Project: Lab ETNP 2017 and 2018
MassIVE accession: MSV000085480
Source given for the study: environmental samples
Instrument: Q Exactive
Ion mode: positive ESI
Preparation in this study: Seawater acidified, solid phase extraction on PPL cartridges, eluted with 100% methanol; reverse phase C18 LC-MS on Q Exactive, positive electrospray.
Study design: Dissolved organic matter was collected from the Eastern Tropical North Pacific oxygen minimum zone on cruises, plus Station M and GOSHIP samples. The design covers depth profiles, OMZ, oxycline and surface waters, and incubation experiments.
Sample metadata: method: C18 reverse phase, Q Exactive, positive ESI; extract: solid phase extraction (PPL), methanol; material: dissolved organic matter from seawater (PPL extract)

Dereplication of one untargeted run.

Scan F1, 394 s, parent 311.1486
265.143 999 C15H21O4+ (loss of CH2O2)
233.118 852 C14H17O3+ (loss of C2H6O3)
205.122 599 C13H17O2+
215.107 379 C14H15O2+ (loss of C2H8O4)
187.112 321 C13H15O+
191.106 315 C12H15O2+
83.049 283 C5H7O+
173.096 275 C12H13O+
293.138 266 C16H21O5+ (loss of H2O)
159.117 238 C12H15+
247.133 227 C15H19O3+ (loss of CH2O2 + H2O)
109.065 217 C7H9O+
97.065 216 C6H9O+
261.147 209
123.080 204 C8H11O+
105.070 197 C8H9+
145.101 189
121.101 189
107.085 188 C8H11+
125.060 187 C7H9O2+
121.064 183 C8H9O+
81.070 182 C6H9+
137.060 176 C8H9O2+
261.112 175 C15H17O4+ (loss of CH6O2)
119.085 173 C9H11+
294.141 173
293.174 172
149.096 171 C10H13O+
233.154 169 C15H21O2+ (loss of CH2O4)
173.133 164 C13H17+
201.127 164 C14H17O+
177.091 162 C11H13O2+
111.081 161 C7H11O+
93.070 158 C7H9+
125.096 157 C8H13O+
165.091 157 C10H13O2+
Annotation: Ion C16H23O6+, likely [M+H]+ of C16H22O6; structure open. Estimated probability 0.95.

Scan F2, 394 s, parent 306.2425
306.242 999 precursor
163.148 127 C12H19+
95.086 113 C7H11+
109.101 111 C8H13+
170.118 69 C9H16NO2+
102.055 66 C4H8NO2+
81.070 66 C6H9+
107.086 64 C8H11+
123.117 59 C9H15+
264.232 56 C17H30NO+ (loss of C2H2O)
135.117 44 C10H15+
121.101 44
246.221 43 C17H28N+ (loss of C2H4O2)
181.159 39 C12H21O+
93.070 33 C7H9+
149.133 25 C11H17+
83.086 22 C6H11+
84.045 22 C4H6NO+
262.253 21 C18H32N+ (loss of CO2)
119.085 18 C9H11+
98.096 16 C6H12N+
88.039 13 C3H6NO2+
100.039 12 C4H6NO2+
137.133 12 C10H17+
97.101 11 C7H13+
79.054 11 C6H7+
288.230 9
142.086 9 C7H12NO2+
133.101 9
147.117 8 C11H15+
161.133 8 C12H17+
289.144 8
217.195 7 C16H25+ (loss of C3H7NO2)
105.070 7 C8H9+
274.144 7
84.081 6 C5H10N+
Annotation: Composition C19H32NO2+; not identified further. Estimated probability 0.99.

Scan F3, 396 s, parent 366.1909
349.164 999 C19H25O6+ (loss of NH3)
331.154 688 C19H23O5+ (loss of H2O + NH3)
366.194 406 precursor
303.158 352 C18H23O4+ (loss of CH5NO2)
285.148 287 C18H21O3+ (loss of CH7NO3)
313.143 260 C19H21O4+ (loss of 2 H2O + NH3)
243.137 200 C16H19O2+
240.123 199 C12H18NO4+
257.154 176 C17H21O2+
348.183 162
313.179 153
227.143 130 C16H19O+
271.133 127 C17H19O3+ (loss of C2H9NO3)
289.142 124 C17H21O4+ (loss of C2H7NO2)
331.190 118
349.201 115
343.112 106
159.117 102 C12H15+
171.117 97 C13H15+
259.169 92 C17H23O2+
334.165 92 C18H24NO5+ (loss of CH4O)
267.137 89 C18H19O2+ (loss of CH9NO4)
299.125 87
225.127 86 C16H17O+
317.139 86 C18H21O5+ (loss of CH7NO)
161.097 85 C11H13O+
349.128 84
190.087 82 C11H12NO2+
81.070 81 C6H9+
239.143 81 C17H19O+
166.086 81 C9H12NO2+
331.116 80
316.156 80 C18H22NO4+ (loss of CH6O2)
287.163 79 C18H23O3+ (loss of CH5NO3)
119.086 79 C9H11+
173.096 77 C12H13O+
Annotation: Composition C19H28NO6+; not identified further. Estimated probability 1.00.

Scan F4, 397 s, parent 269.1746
111.044 999 C6H7O2+
209.117 686 C12H17O3+ (loss of C3H8O)
135.117 643 C10H15+
123.117 453 C9H15+
181.122 435 C11H17O2+ (loss of C4H8O2)
191.107 427 C12H15O2+ (loss of C3H10O2)
121.101 310
251.164 310 C15H23O3+ (loss of H2O)
173.096 262 C12H13O+ (loss of C3H12O3)
163.112 216 C11H15O+
93.070 215 C7H9+
95.085 214 C7H11+
145.101 213
107.086 209 C8H11+
99.080 197 C6H11O+
109.101 195 C8H13+
109.065 177 C7H9O+
81.070 163 C6H9+
219.102 162
251.127 162
233.154 162 C15H21O2+ (loss of 2 H2O)
237.111 151
119.086 143 C9H11+
177.091 140
149.097 136 C10H13O+
139.075 119 C8H11O2+
105.070 119 C8H9+
187.148 112 C14H19+ (loss of CH6O4)
147.117 109 C11H15+
269.174 105 precursor
133.102 104
215.143 102 C15H19O+ (loss of 3 H2O)
159.116 99 C12H15+
125.060 92 C7H9O2+
173.132 88 C13H17+ (loss of C2H8O4)
123.080 88 C8H11O+
Annotation: Composition C15H25O4+; not identified further. Estimated probability 1.00.

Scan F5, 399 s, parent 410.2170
375.181 999 C21H27O6+ (loss of H2O + NH3)
393.198 721
393.144 577
375.142 515
329.174 476 C20H25O4+ (loss of CH7NO3)
357.170 465 C21H25O5+ (loss of 2 H2O + NH3)
315.159 398 C19H23O4+ (loss of C2H9NO3)
347.149 391 C19H23O6+ (loss of C2H9NO)
361.166 364 C20H25O6+ (loss of CH7NO)
297.148 318 C19H21O3+
343.154 312 C20H23O5+ (loss of CH9NO2)
269.154 275 C18H21O2+
347.186 264 C20H27O5+ (loss of CH5NO2)
333.170 217 C19H25O5+ (loss of C2H7NO2)
153.054 210 C8H9O3+
301.143 208 C18H21O4+
315.122 205 C18H19O5+ (loss of C3H13NO2)
283.132 191 C18H19O3+
329.137 178 C19H21O5+ (loss of C2H11NO2)
287.163 178 C18H23O3+
255.138 177
361.128 176
173.096 171 C12H13O+
311.164 170 C20H23O3+ (loss of CH9NO4)
241.122 168
213.127 165 C15H17O+
161.096 164 C11H13O+
123.080 164 C8H11O+
119.085 162 C9H11+
149.096 162 C10H13O+
157.101 161 C12H13+
229.122 156 C15H17O2+
203.107 150 C13H15O2+
287.128 148
339.159 147 C21H23O4+ (loss of H9NO3)
357.132 144
Annotation: Ion C21H32NO7+, likely [M+NH4]+ of C21H28O7; structure open. Class: Prenol lipids. Estimated probability 0.98.

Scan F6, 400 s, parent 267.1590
111.044 999 C6H7O2+
209.117 994 C12H17O3+ (loss of C3H6O)
109.101 514 C8H13+
173.096 493 C12H13O+ (loss of C3H10O3)
191.107 458 C12H15O2+ (loss of C3H8O2)
207.138 380 C13H19O2+ (loss of C2H4O2)
189.127 345 C13H17O+ (loss of C2H6O3)
145.101 331
93.070 331 C7H9+
249.149 279 C15H21O3+ (loss of H2O)
181.122 261 C11H17O2+ (loss of C4H6O2)
121.101 254
161.133 219 C12H17+
163.112 194 C11H15O+
267.159 193 precursor
147.117 166 C11H15+
95.085 159 C7H11+
135.117 158 C10H15+
109.065 157 C7H9O+
119.086 157 C9H11+
99.081 153 C6H11O+
107.086 143 C8H11+
133.101 125
105.070 123 C8H9+
231.138 110 C15H19O2+ (loss of 2 H2O)
81.070 109 C6H9+
147.080 93 C10H11O+
221.154 91 C14H21O2+ (loss of CH2O2)
171.117 91 C13H15+ (loss of C2H8O4)
161.096 88 C11H13O+
111.080 85 C7H11O+
189.092 85 C12H13O2+ (loss of C3H10O2)
217.123 81 C14H17O2+ (loss of CH6O2)
175.112 77 C12H15O+ (loss of C3H8O3)
213.128 77 C15H17O+ (loss of 3 H2O)
135.080 76
Annotation: Composition C15H23O4+; not identified further. Estimated probability 1.00.

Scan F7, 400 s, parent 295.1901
295.190 999 precursor
263.164 402 C16H23O3+ (loss of CH4O)
277.143 87
217.123 84 C14H17O2+ (loss of C3H10O2)
235.169 61 C15H23O2+ (loss of C2H4O2)
221.154 61 C14H21O2+ (loss of C3H6O2)
231.138 60 C15H19O2+ (loss of C2H8O2)
175.112 54 C12H15O+
171.117 54
189.128 49 C13H17O+
235.133 46 C14H19O3+ (loss of C3H8O)
165.091 46 C10H13O2+
249.149 42 C15H21O3+ (loss of C2H6O)
203.107 41
145.101 40
131.086 40 C10H11+
119.086 39 C9H11+
263.129 38
133.101 36
161.096 36 C11H13O+
157.101 36 C12H13+
105.070 36 C8H9+
259.133 36
199.112 34 C14H15O+ (loss of C3H12O3)
95.086 33 C7H11+
121.101 32
277.180 32 C17H25O3+ (loss of H2O)
107.086 30 C8H11+
185.133 29 C14H17+
245.117 28
135.080 28
123.081 28 C8H11O+
147.117 27 C11H15+
83.049 27 C5H7O+
143.086 27 C11H11+
173.133 26 C13H17+
Annotation: Composition C17H27O4+; not identified further. Estimated probability 0.99.

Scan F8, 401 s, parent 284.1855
209.117 999 C12H17O3+ (loss of C3H9NO)
267.159 642 C15H23O4+ (loss of NH3)
111.044 426 C6H7O2+
249.149 345 C15H21O3+ (loss of H2O + NH3)
191.107 313 C12H15O2+ (loss of C3H11NO2)
207.138 287 C13H19O2+ (loss of C2H7NO2)
173.096 264 C12H13O+
109.101 203 C8H13+
189.128 180 C13H17O+ (loss of C2H9NO3)
168.175 173 C11H22N+
181.122 171 C11H17O2+
121.101 163
145.101 125
99.081 116 C6H11O+
93.070 112 C7H9+
163.112 107 C11H15O+
161.132 103 C12H17+
95.086 96 C7H11+
119.086 77 C9H11+
109.065 76 C7H9O+
231.137 75 C15H19O2+ (loss of 2 H2O + NH3)
167.107 72 C10H15O2+
155.107 68 C9H15O2+
213.127 60 C15H17O+ (loss of H9NO3)
147.117 59 C11H15+
135.117 56 C10H15+
248.101 55
133.101 50
81.070 48 C6H9+
204.152 48
107.086 47 C8H11+
105.070 45 C8H9+
267.124 44
149.096 41 C10H13O+
147.080 39
221.154 39
Annotation: Ion C15H26NO4+, likely [M+NH4]+ of C15H22O4; structure open. Estimated probability 1.00.

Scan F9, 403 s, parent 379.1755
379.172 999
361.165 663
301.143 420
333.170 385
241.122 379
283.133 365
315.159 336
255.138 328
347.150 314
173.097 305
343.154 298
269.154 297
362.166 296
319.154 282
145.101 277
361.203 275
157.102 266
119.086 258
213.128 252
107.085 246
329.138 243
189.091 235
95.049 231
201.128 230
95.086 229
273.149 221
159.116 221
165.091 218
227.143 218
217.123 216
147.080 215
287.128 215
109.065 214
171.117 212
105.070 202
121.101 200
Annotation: No annotation.

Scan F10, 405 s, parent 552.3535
552.356 999 precursor
150.128 163 C10H16N+
97.065 155 C6H9O+
107.086 142 C8H11+
95.049 133 C6H7O+
93.070 129 C7H9+
105.070 78 C8H9+
83.049 74 C5H7O+
109.065 68 C7H9O+
447.347 67 C28H47O4+
131.085 66 C10H11+
81.070 64 C6H9+
535.218 63
111.081 62 C7H11O+
217.122 61 C14H17O2+
151.076 61 C9H11O2+
95.086 60 C7H11+
119.086 59 C9H11+
133.102 59
157.101 58 C12H13+
534.344 56 C30H48NO7+ (loss of H2O)
177.091 55 C11H13O2+
184.073 55 C9H12O4+•
219.102 54 C13H15O3+
163.075 52 C10H11O2+
94.065 51 C6H8N+
117.055 51 C5H9O3+
121.101 50
310.200 49 C17H28NO4+
221.117 49 C13H17O3+
79.054 47 C6H7+
159.117 46 C12H15+
109.102 46 C8H13+
99.044 45 C5H7O2+
145.064 44 C10H9O+
197.132 43 C15H17+
Annotation: Formula only (level 4): ion C30H50NO8+; adduct uncertain.

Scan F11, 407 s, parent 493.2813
493.283 999 precursor
100.112 446 C6H14N+
475.271 389 C28H35N4O3+ (loss of H2O)
149.023 326 C8H5O3+
130.029 212
229.134 144 C14H17N2O+
230.118 132 C14H16NO2+
376.165 94 C22H22N3O3+
248.128 90 C14H18NO3+
133.029 83 C8H5O2+
394.174 65
83.086 48 C6H11+
159.056 41 C9H7N2O+
105.070 33 C8H9+
157.102 32 C12H13+
135.081 31
98.097 31 C6H12N+
107.086 29 C8H11+
173.097 28 C12H13O+
201.091 27 C13H13O2+
121.101 27
475.207 23
159.117 17
161.096 17
133.101 17
95.086 16
329.225 16
165.092 15
178.050 15
81.070 15
163.076 14
95.049 14
246.160 14
375.183 14
166.050 14
111.081 14
Annotation: Composition C28H37N4O4+; not identified further. Class: Benzene and substituted derivatives. Estimated probability 0.96.

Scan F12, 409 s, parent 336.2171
290.211 999 C18H28NO2+ (loss of CH2O2)
336.217 882 precursor
318.206 864 C19H28NO3+ (loss of H2O)
272.200 232 C18H26NO+ (loss of CH2O2 + H2O)
319.154 175
262.216 161 C17H28NO+ (loss of C2H2O3)
107.085 137 C8H11+
105.070 125 C8H9+
142.122 115 C8H16NO+
300.196 110 C19H26NO2+ (loss of 2 H2O)
301.143 100
119.085 70 C9H11+
124.112 68 C8H14N+
273.149 57 C17H21O3+ (loss of C2H9NO)
149.096 54 C10H13O+
318.175 54
255.138 49 C17H19O2+ (loss of C2H11NO2)
131.086 45 C10H11+
290.181 40
276.161 39
308.221 37
304.154 37
145.101 36
171.117 35
283.133 34
301.180 34
319.117 32
159.117 32
319.191 32
95.085 31
147.117 28
161.096 28
187.112 28
133.101 28
79.054 27
173.133 26
Annotation: Composition C19H30NO4+; not identified further. Estimated probability 1.00.

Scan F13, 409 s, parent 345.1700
345.169 999 precursor
327.159 686 C20H23O4+ (loss of H2O)
285.148 339 C18H21O3+ (loss of C2H4O2)
299.164 148 C19H23O3+ (loss of CH2O2)
281.153 91 C19H21O2+ (loss of CH2O2 + H2O)
309.148 89 C20H21O3+ (loss of 2 H2O)
239.143 89 C17H19O+
107.085 85 C8H11+
201.090 75 C13H13O2+
175.112 71 C12H15O+
267.138 70 C18H19O2+ (loss of C2H6O3)
225.127 62 C16H17O+
145.101 61
157.101 59 C12H13+
111.080 58 C7H11O+
253.122 58 C17H17O2+ (loss of C3H8O3)
159.117 54 C12H15+
253.159 54 C18H21O+ (loss of C2H4O4)
215.106 53 C14H15O2+
123.044 53 C7H7O2+
185.096 53 C13H13O+
183.117 51 C14H15+
169.100 50 C13H13+
81.070 50 C6H9+
211.148 49 C16H19+
95.049 49 C6H7O+
119.085 49 C9H11+
187.111 49 C13H15O+
327.194 49
93.070 48 C7H9+
161.096 47 C11H13O+
177.091 47 C11H13O2+
95.085 46 C7H11+
83.049 44 C5H7O+
257.117 44 C16H17O3+ (loss of C4H8O2)
109.065 44 C7H9O+
Annotation: Composition C20H25O5+; not identified further. Estimated probability 1.00.

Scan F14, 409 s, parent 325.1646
233.117 999 C14H17O3+ (loss of C3H8O3)
275.128 457 C16H19O4+ (loss of CH6O2)
247.132 441 C15H19O3+ (loss of C2H6O3)
325.163 421 precursor
139.075 393 C8H11O2+
293.137 355 C16H21O5+ (loss of CH4O)
307.153 337 C17H23O5+ (loss of H2O)
127.075 314 C7H11O2+
229.123 271 C15H17O2+ (loss of C2H8O4)
159.117 251 C12H15+
265.142 229
109.065 225 C7H9O+
121.065 209 C8H9O+
119.086 201 C9H11+
205.123 200 C13H17O2+
187.112 195 C13H15O+
149.096 192 C10H13O+
215.107 192 C14H15O2+
279.159 186 C16H23O4+ (loss of CH2O2)
177.091 183 C11H13O2+
149.060 178 C9H9O2+
123.080 178 C8H11O+
173.096 176 C12H13O+
201.127 167 C14H17O+
107.085 161 C8H11+
151.076 156 C9H11O2+
219.138 155 C14H19O2+
308.157 154
173.133 153 C13H17+
121.101 153
135.080 149
85.065 145 C5H9O+
93.070 140 C7H9+
289.143 139 C17H21O4+ (loss of 2 H2O)
133.101 136
161.096 134 C11H13O+
Annotation: Ion C17H25O6+, likely [M+H]+ of C17H24O6; structure open. Estimated probability 0.73.

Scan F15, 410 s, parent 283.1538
181.086 999 C10H13O3+
223.132 904 C13H19O3+ (loss of C2H4O2)
265.143 817 C15H21O4+ (loss of H2O)
107.085 665 C8H11+
113.060 596 C6H9O2+
205.122 567 C13H17O2+ (loss of C2H6O3)
181.122 463 C11H17O2+
163.112 366 C11H15O+
225.112 365 C12H17O4+ (loss of C3H6O)
247.132 363 C15H19O3+ (loss of 2 H2O)
111.080 357 C7H11O+
123.080 338 C8H11O+
125.096 319 C8H13O+
283.154 295 precursor
121.101 291
251.127 290 C14H19O4+ (loss of CH4O)
119.086 285 C9H11+
177.127 273 C12H17O+
207.102 262 C12H15O3+ (loss of C3H8O2)
135.117 249 C10H15+
219.137 247 C14H19O2+ (loss of CH2O2 + H2O)
165.091 245 C10H13O2+
153.091 240 C9H13O2+
129.055 236 C6H9O3+
133.101 233
137.096 233 C9H13O+
159.117 221 C12H15+
187.112 210 C13H15O+ (loss of C2H8O4)
192.102 210
135.081 200
149.096 199 C10H13O+
233.118 198 C14H17O3+ (loss of CH6O2)
111.044 196 C6H7O2+
161.096 194 C11H13O+
83.086 194 C6H11+
109.065 192 C7H9O+
Annotation: Composition C15H23O5+; not identified further. Estimated probability 1.00.

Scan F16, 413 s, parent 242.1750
181.122 999 C11H17O2+ (loss of C2H7NO)
111.044 498 C6H7O2+
163.112 205 C11H15O+ (loss of C2H9NO2)
242.174 155 precursor
135.117 150 C10H15+
145.101 124
206.154 110 C13H20NO+ (loss of 2 H2O)
125.060 98 C7H9O2+
224.165 86 C13H22NO2+ (loss of H2O)
107.085 75 C8H11+
95.086 61 C7H11+
164.107 61 C10H14NO+ (loss of C3H10O2)
153.091 48 C9H13O2+ (loss of C4H11NO)
153.127 45 C10H17O+ (loss of C3H7NO2)
135.081 44
93.070 35
109.065 30
109.101 27
139.076 25
Annotation: Composition C13H24NO3+; not identified further. Estimated probability 1.00.

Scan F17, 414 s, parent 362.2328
362.234 999 precursor
344.222 463 C21H30NO3+ (loss of H2O)
178.122 370 C11H16NO+
136.112 363 C9H14N+
93.070 361 C7H9+
206.154 238 C13H20NO+
119.086 189 C9H11+
107.086 184 C8H11+
345.170 176
162.127 167 C11H16N+
147.080 166 C10H11O+
121.101 165
150.128 160 C10H16N+
161.096 157 C11H13O+
95.086 152 C7H11+
111.080 139 C7H11O+
149.096 132 C10H13O+
189.091 123 C12H13O2+
330.171 121
124.112 116 C8H14N+
180.138 115 C11H18NO+
174.127 115 C12H16N+
154.122 114 C9H16NO+
184.042 114
105.070 112 C8H9+
207.101 110 C12H15O3+
192.138 102 C12H18NO+
185.046 101 C11H7NO2+•
91.054 100 C7H7+
194.154 98 C12H20NO+
79.054 94 C6H7+
145.101 92
121.065 91 C8H9O+
81.070 91 C6H9+
123.080 90 C8H11O+
133.101 87
Annotation: Ion C21H32NO4+, likely [M+H]+ of C21H31NO4; structure open. Estimated probability 0.82.

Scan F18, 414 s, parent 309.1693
277.143 999 C16H21O4+ (loss of CH4O)
309.169 979 precursor
231.138 909 C15H19O2+ (loss of C2H6O3)
249.148 809 C15H21O3+ (loss of C2H4O2)
291.159 673 C17H23O4+ (loss of H2O)
259.133 537 C16H19O3+ (loss of CH6O2)
109.065 462 C7H9O+
263.164 462 C16H23O3+ (loss of CH2O2)
145.101 425
203.143 400 C14H19O+
245.153 396 C16H21O2+ (loss of CH2O2 + H2O)
107.085 392 C8H11+
171.117 388 C13H15+
81.070 377 C6H9+
213.127 371 C15H17O+ (loss of C2H8O4)
157.101 360 C12H13+
119.086 356 C9H11+
203.106 351 C13H15O2+
217.122 347 C14H17O2+ (loss of C3H8O3)
159.117 333 C12H15+
123.080 331 C8H11O+
137.096 329 C9H13O+
185.132 325 C14H17+
121.101 308
273.148 307 C17H21O3+ (loss of 2 H2O)
147.081 305 C10H11O+
111.080 303 C7H11O+
189.091 302 C12H13O2+
95.086 298 C7H11+
133.101 293
175.112 292 C12H15O+
161.096 291 C11H13O+
147.117 274 C11H15+
189.127 270 C13H17O+
187.112 269 C13H15O+
97.065 266 C6H9O+
Annotation: Composition C17H25O5+; not identified further. Estimated probability 1.00.
